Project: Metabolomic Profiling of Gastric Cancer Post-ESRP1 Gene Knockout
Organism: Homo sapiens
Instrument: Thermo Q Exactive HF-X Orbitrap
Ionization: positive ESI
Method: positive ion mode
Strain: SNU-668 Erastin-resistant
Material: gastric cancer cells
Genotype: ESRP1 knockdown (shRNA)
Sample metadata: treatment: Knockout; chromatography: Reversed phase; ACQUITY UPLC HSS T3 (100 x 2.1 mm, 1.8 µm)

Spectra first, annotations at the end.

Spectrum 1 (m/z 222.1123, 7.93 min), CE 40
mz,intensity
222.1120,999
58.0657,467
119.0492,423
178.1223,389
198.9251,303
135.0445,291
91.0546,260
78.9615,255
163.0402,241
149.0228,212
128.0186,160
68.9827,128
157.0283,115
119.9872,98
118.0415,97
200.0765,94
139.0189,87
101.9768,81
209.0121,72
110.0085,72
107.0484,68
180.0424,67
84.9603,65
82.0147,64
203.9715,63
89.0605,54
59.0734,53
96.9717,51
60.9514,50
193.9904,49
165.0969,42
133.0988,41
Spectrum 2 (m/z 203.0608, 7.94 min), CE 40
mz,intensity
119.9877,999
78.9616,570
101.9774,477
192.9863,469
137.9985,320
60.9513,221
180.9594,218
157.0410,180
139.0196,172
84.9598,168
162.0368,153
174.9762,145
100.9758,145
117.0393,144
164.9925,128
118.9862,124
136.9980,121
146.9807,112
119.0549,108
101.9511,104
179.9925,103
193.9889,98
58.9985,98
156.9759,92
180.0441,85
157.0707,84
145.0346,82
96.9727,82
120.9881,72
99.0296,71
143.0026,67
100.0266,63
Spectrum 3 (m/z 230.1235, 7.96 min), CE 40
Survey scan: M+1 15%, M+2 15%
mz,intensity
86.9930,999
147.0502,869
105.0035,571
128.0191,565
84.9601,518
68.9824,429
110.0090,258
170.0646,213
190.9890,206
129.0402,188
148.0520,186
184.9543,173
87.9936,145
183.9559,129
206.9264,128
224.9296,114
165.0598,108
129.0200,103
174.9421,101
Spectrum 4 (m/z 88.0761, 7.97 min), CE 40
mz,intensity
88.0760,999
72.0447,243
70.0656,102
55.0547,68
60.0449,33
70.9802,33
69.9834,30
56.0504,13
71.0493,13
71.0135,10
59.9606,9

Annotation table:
1 (222.1123): The ion is C12H16NO3+.
Assigned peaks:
222.1120 = C12H16NO3+ (precursor)
178.1223 = C11H16NO+ loss of CO2
149.0228 = C8H5O3+ loss of C4H11N
135.0445 = C8H7O2+ loss of C4H9NO
119.0492 = C8H7O+
118.0415 = C8H6O+•
107.0484 = C7H7O+
91.0546 = C7H7+
58.0657 = C3H8N+
Structure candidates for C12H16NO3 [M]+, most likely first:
C[N+](C)(C)CC(=O)c1ccc(C(=O)O)cc1 (in silico) (0.08)
C[N+](C)(C)C(C(=O)O)C(=O)c1ccccc1 (in silico) (0.03)
other (0.89)
2 (203.0608): Unknown.
3 (230.1235): Unassigned.
4 (88.0761): The ion is C4H10NO+. Confidence 0.92.
Assigned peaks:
88.0760 = C4H10NO+ (precursor)
72.0447 = C3H6NO+ loss of CH4
71.0493 = C4H7O+ loss of NH3
70.0656 = C4H8N+ loss of H2O
60.0449 = C2H6NO+ loss of C2H4
56.0504 = C3H6N+ loss of CH4O
Structure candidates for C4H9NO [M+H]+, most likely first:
Isobutyramide, CC(C)C(N)=O (0.34)
Dimethylacetamide, CC(=O)N(C)C (0.17)
Butyramide, CCCC(N)=O (0.13)
2-amino-2-methylcyclopropan-1-ol, CC1(N)CC1O (0.04)
butanal oxime, CCCC=NO (0.04)
other (0.28)
